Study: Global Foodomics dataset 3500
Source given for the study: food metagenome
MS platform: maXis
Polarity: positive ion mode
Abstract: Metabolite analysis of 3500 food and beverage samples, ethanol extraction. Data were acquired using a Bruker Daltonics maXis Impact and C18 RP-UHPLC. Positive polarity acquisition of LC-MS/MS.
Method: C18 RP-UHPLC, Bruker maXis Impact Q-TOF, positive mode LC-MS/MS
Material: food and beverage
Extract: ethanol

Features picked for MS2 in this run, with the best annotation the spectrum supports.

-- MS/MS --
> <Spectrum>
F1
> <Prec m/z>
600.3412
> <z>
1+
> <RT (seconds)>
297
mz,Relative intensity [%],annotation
120.081,100,C8H10N+
372.194,45,
116.071,20,C5H10NO2+
86.097,19,C5H12N+
229.155,13,C11H21N2O3+
344.197,11,C19H26N3O3+
373.195,10,
197.129,9,C10H17N2O2+
121.084,9,
457.284,8,C30H37N2O2+
225.125,7,
233.166,7,C14H21N2O+
485.277,7,C26H37N4O5+
598.238,3,
Annotation: Ion C31H46N5O7+, likely [M+H]+ of C31H45N5O7; structure open. Confidence 0.99.
Candidates for C31H45N5O7 [M+H]+, with the chance of each: CCC(C)C(NC(=O)C(Cc1ccccc1)NC(=O)C(CC(C)C)NC(=O)C1CCC(=O)N1)C(=O)N1CCCC1C(=O)O (in silico), p=0.09 | CCC(C)C(NC(=O)C1CCC(=O)N1)C(=O)NC(Cc1ccccc1)C(=O)NC(C(=O)N1CCCC1C(=O)O)C(C)CC (in silico), p=0.07 | not listed, p=0.84

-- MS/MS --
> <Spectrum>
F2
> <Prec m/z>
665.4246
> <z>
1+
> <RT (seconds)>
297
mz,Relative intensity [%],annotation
338.209,100,
451.293,94,C23H39N4O5+
423.298,62,
86.096,62,C5H12N+
550.361,35,C28H48N5O6+
310.215,32,C21H28NO+
452.296,29,
215.140,28,C13H17N3+•
339.212,20,
116.070,17,C5H10NO2+
424.298,15,
229.155,13,C11H21N2O3+
551.363,12,
185.164,11,C10H21N2O+
Annotation: Ion C33H57N6O8+, likely [M+H]+ of C33H56N6O8; structure open. Confidence 0.96.

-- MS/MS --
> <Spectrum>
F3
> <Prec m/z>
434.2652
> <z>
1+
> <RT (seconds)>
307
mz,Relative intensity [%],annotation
335.195,100,
434.263,71,C21H37N3NaO5+ (precursor)
207.112,33,C11H15N2O2+
222.109,21,
336.196,14,
372.196,12,
151.122,10,C9H15N2+
120.081,8,C8H10N+
432.182,8,
289.183,6,
418.195,6,
165.104,6,
389.220,5,
151.073,5,C7H12NaO2+
Annotation: Ion C21H37N3NaO5+, likely [M+Na]+ of C21H37N3O5; structure open. Confidence 0.92.

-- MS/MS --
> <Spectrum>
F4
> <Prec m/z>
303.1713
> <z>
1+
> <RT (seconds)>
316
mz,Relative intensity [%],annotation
229.171,100,C15H21N2+
301.156,74,
111.092,63,C6H11N2+
192.103,36,C11H14NO2+
146.096,35,C10H12N+
126.115,29,
257.165,27,C16H21N2O+
210.100,25,C10H14N2O3+•
105.070,21,C8H9+
275.176,19,C16H23N2O2+
303.168,18,C17H23N2O3+ (precursor)
195.078,16,
91.054,15,C7H7+
120.081,15,C8H10N+
Annotation: Ion C17H23N2O3+, likely [M+H]+ of C17H22N2O3; structure open. Confidence 0.86.

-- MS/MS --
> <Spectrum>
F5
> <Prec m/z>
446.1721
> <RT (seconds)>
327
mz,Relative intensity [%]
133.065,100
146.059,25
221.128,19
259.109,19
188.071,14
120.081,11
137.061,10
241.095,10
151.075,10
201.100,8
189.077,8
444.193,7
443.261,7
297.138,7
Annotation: Not annotated.

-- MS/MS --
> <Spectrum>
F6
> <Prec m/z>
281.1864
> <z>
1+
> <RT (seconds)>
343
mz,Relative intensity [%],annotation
281.186,100,C15H25N2O3+ (precursor)
167.118,81,C9H15N2O+
209.165,71,C12H21N2O+
152.094,15,C8H12N2O+•
235.181,13,C14H23N2O+
266.163,13,C14H22N2O3+•
168.120,9,
194.141,8,
210.168,7,
137.071,5,C7H9N2O+
138.078,4,
84.081,4,C5H10N+
209.091,4,C10H13N2O3+
223.109,3,
Annotation: Ion C15H25N2O3+, likely [M+H]+ of C15H24N2O3; structure open. Confidence 0.84.

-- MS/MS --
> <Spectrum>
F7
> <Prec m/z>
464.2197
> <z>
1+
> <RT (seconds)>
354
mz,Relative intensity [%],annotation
187.087,100,C11H11N2O+
464.219,37,C26H30N3O5+ (precursor)
255.149,16,C16H19N2O+
188.089,15,
136.076,11,C8H10NO+
165.054,5,C9H9O3+
182.082,4,C9H12NO3+
118.066,3,
256.154,3,
462.361,2,
362.267,2,
283.144,2,
Annotation: Ion formula C26H30N3O5+; adduct and structure open. Class: Carboxylic acids and derivatives. Confidence 0.98.

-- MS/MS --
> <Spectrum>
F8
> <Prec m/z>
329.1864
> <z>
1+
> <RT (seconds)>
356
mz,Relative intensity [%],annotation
181.134,100,C10H17N2O+
152.095,24,C8H12N2O+•
329.187,16,C19H25N2O3+ (precursor)
285.196,12,C18H25N2O+
149.060,11,C9H9O2+
182.136,11,
136.111,6,
165.104,5,
137.071,5,C7H9N2O+
151.086,5,C8H11N2O+
180.127,3,
283.181,3,
215.109,3,
103.053,3,
Annotation: Best ion formula, uncertain: C19H25N2O3+. Confidence 0.60.

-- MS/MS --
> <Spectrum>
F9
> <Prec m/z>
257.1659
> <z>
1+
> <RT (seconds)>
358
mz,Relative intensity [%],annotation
153.103,100,C8H13N2O+
105.070,79,C8H9+
257.165,68,C16H21N2O+ (precursor)
137.071,42,C7H9N2O+
124.064,30,C6H8N2O+•
228.127,23,
123.055,9,C6H7N2O+
109.077,9,C6H9N2+
131.005,8,
103.054,7,C8H7+
97.040,7,C4H5N2O+
173.111,7,
154.105,6,
167.025,6,
Annotation: Ion C16H21N2O+, likely [M+H]+ of C16H20N2O; structure open. Confidence 0.96.

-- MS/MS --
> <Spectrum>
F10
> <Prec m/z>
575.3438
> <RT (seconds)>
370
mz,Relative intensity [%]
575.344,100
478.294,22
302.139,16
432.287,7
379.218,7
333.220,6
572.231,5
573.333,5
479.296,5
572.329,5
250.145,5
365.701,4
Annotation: No confident match or formula.

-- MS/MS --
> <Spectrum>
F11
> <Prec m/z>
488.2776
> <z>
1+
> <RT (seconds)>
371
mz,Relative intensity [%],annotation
116.070,100,C5H10NO2+
120.081,46,C8H10N+
86.097,34,
232.134,26,C14H18NO2+
233.167,17,
136.113,10,
137.059,7,C8H9O2+
486.263,6,
383.728,6,
260.129,5,C15H18NO3+
246.127,5,C18H16N+
263.095,5,
Annotation: Ion C26H38N3O6+, likely [M+H]+ of C26H37N3O6; structure open. Confidence 0.90.
Candidates for C26H37N3O6 [M+H]+, with the chance of each: CC(C)CC(NC(=O)C(=O)Cc1ccccc1)C(=O)NC(CC(C)C)C(=O)N1CCCC1C(=O)O (in silico), p=0.11 | not listed, p=0.89

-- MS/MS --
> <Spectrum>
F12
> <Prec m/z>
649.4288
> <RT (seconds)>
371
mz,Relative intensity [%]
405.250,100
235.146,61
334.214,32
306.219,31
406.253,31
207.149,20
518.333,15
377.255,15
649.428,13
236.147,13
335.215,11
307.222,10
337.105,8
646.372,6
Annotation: No confident match or formula.

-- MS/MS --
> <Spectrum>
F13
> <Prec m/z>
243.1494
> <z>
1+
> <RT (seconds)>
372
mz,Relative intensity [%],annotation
243.149,100,C15H19N2O+ (precursor)
187.086,57,C11H11N2O+
118.065,54,C8H8N+
144.080,22,C10H10N+
91.055,17,C7H7+
186.079,15,C11H10N2O+•
159.090,12,
98.096,6,C6H12N+
160.074,5,
119.069,5,
103.052,4,
160.098,4,
188.092,3,
145.077,3,
Annotation: Ion C15H19N2O+, likely [M+H]+ of C15H18N2O; structure open. Confidence 0.98.
Candidates for C15H18N2O [M+H]+, with the chance of each: 5-benzylidene-3-butyl-2-methylimidazol-4-one, CCCCN1C(=O)C(=Cc2ccccc2)N=C1C, p=0.27 | not listed, p=0.73

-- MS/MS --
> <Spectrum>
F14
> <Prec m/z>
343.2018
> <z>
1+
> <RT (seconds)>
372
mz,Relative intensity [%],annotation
195.150,100,C11H19N2O+
343.204,43,C20H27N2O3+ (precursor)
196.153,11,
103.053,7,C8H7+
107.050,5,C7H7O+
124.113,4,C8H14N+
297.200,3,
317.180,2,
195.097,2,
150.129,2,
Annotation: Ion C20H27N2O3+, likely [M+H]+ of C20H26N2O3; structure open. Confidence 0.71.

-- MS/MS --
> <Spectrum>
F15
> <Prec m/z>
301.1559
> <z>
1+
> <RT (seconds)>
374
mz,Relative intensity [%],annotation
301.156,100,C17H21N2O3+ (precursor)
243.150,11,C15H19N2O+
255.150,9,C16H19N2O+
130.066,9,C9H8N+
245.094,8,
156.103,6,
199.086,5,C12H11N2O+
118.065,5,C8H8N+
110.097,4,C7H12N+
200.095,4,C12H12N2O+•
128.109,3,
244.085,3,C13H12N2O3+•
256.152,2,
198.131,2,
Annotation: Ion formula C17H21N2O3+; adduct and structure open. Confidence 0.99.

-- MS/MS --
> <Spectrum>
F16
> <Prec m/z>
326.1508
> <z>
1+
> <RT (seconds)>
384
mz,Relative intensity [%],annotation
185.071,100,C11H9N2O+
280.145,43,C17H18N3O+
213.066,31,C12H9N2O2+
167.060,30,C11H7N2+
281.148,9,
186.076,9,
214.069,5,
326.150,4,C18H20N3O3+ (precursor)
195.057,4,
168.063,3,
262.137,3,
194.070,3,
140.051,2,
Annotation: Ion C18H20N3O3+, likely [M+H]+ of C18H19N3O3; structure open. Confidence 0.98.
Candidates for C18H19N3O3 [M+H]+, with the chance of each: CCC(C)C(NC(=O)c1cc2c(cn1)[nH]c1ccccc12)C(=O)O, p=0.12 | CCC(C)C(NC(=O)c1nccc2c1[nH]c1ccccc12)C(=O)O (in silico), p=0.09 | CC(C)CC(NC(=O)c1cc2c(cn1)[nH]c1ccccc12)C(=O)O, p=0.05 | not listed, p=0.74

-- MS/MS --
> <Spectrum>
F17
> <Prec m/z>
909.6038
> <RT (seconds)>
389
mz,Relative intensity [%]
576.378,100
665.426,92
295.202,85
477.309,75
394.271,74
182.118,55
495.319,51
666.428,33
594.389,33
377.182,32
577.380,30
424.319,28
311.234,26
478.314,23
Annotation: No annotation.

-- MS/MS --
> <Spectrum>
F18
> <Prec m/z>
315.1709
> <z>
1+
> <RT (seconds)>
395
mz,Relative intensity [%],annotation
201.102,100,C12H13N2O+
315.171,27,C18H23N2O3+ (precursor)
149.059,25,C9H9O2+
118.061,13,
202.106,12,
105.031,6,
150.064,5,
253.196,5,
149.014,5,
271.209,4,
145.097,3,
107.087,2,
131.004,2,
269.162,2,
Annotation: Ion formula C18H23N2O3+; adduct and structure open. Confidence 0.92.

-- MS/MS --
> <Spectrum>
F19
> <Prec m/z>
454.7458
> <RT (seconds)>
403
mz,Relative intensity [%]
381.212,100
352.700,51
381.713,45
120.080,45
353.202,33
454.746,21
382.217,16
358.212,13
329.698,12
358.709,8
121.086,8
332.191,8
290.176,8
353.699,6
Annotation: Unassigned.

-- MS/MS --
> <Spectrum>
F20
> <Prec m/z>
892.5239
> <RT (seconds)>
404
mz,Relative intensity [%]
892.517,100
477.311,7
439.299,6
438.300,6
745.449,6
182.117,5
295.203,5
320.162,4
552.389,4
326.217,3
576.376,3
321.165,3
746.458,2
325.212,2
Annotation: Unassigned.

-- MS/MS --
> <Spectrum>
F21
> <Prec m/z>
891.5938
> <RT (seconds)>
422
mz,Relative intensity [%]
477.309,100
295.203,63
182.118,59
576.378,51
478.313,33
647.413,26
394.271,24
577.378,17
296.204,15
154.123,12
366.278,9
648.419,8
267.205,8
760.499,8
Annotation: Unknown.

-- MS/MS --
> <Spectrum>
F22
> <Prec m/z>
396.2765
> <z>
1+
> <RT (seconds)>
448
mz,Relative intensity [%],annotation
134.045,100,C4H8NO4+
88.039,37,C3H6NO2+
116.033,23,C4H6NO3+
74.025,8,
95.086,8,C7H11+
133.099,8,
81.070,7,C6H9+
109.099,7,
123.118,7,
137.132,7,C10H17+
161.130,6,
149.014,6,
119.085,6,C9H11+
147.117,6,C11H15+
Annotation: Ion C22H38NO5+, likely [M+H]+ of C22H37NO5; structure open. Confidence 0.95.

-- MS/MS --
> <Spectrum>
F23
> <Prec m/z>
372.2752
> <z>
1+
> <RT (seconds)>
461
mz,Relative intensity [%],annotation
134.045,100,C4H8NO4+
116.034,37,C4H6NO3+
88.039,30,C3H6NO2+
74.024,11,
109.101,11,C8H13+
85.101,10,C6H13+
256.264,6,C16H34NO+
121.065,4,
135.047,4,
Annotation: [M+H]+ of C20H37NO5; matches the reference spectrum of C(CCCCCCCCCCCCCC)C(=O)NC(CC(=O)O)C(=O)O. Chain, branch and double-bond positions are not determined.

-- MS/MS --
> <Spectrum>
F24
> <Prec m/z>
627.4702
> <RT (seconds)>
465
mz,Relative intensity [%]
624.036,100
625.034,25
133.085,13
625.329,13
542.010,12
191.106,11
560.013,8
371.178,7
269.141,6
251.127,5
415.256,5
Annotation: Not annotated.

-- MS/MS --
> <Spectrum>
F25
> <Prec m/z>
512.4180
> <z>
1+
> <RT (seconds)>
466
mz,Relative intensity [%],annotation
133.086,100,C6H13O3+
89.060,61,C4H9O2+
327.202,58,C14H31O8+
177.112,41,C8H17O4+
283.172,12,
439.206,9,
421.195,9,
134.090,8,
328.204,8,
315.225,7,
151.094,6,
221.135,5,
178.117,5,
90.064,4,
Annotation: Ion C26H58NO8+, likely [M+NH4]+ of C26H54O8; structure open. Confidence 0.92.
Candidates for C26H54O8 [M+NH4]+, with the chance of each: Dodecylheptaglycol, CCCCCCCCCCCCOCCOCCOCCOCCOCCOCCOCCO, p=0.38 | CCCCCCCCCCC(C)OCCOCCOCCOCCOCCOCCOCCO (in silico), p=0.04 | CCCCCCCC(CCCC)OCCOCCOCCOCCOCCOCCOCCO, p=0.04 | not listed, p=0.54

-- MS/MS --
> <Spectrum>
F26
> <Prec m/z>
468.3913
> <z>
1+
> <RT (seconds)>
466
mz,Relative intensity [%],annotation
133.086,100,
283.177,64,
89.059,36,
177.113,30,
284.174,8,
239.148,7,C10H23O6+
195.122,6,C8H19O5+
90.063,6,
221.141,4,
Annotation: Ion C24H54NO7+, likely [M+NH4]+ of C24H50O7; structure open. Confidence 0.95.
Candidates for C24H50O7 [M+NH4]+, with the chance of each: Hexaethylene glycol monododecyl ether, CCCCCCCCCCCCOCCOCCOCCOCCOCCOCCO, p=0.30 | CCCCCCCCCCC(C)OCCOCCOCCOCCOCCOCCO (in silico), p=0.07 | CC(C)CC(C)CC(CC(C)C)OCCOCCOCCOCCOCCOCCO, p=0.07 | not listed, p=0.56

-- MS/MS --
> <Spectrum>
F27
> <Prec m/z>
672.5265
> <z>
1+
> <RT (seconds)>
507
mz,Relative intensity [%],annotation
133.086,100,C6H13O3+
89.060,61,C4H9O2+
459.281,31,C20H43O11+
177.112,22,C8H17O4+
134.091,10,
672.527,7,C34H74NO11+ (precursor)
221.137,7,C10H21O5+
178.115,5,
195.090,5,
415.255,4,
107.063,4,
309.195,3,
Annotation: Ion C34H74NO11+, likely [M+NH4]+ of C34H70O11; structure open. Confidence 0.91.
Candidates for C34H70O11 [M+NH4]+, with the chance of each: CCCCCCCCCCCCCCOCCOCCOCCOCCOCCOCCOCCOCCOCCOCCO, p=0.28 | CCCCCCCCCCCCC(C)OCCOCCOCCOCCOCCOCCOCCOCCOCCOCCO (in silico), p=0.05 | not listed, p=0.67
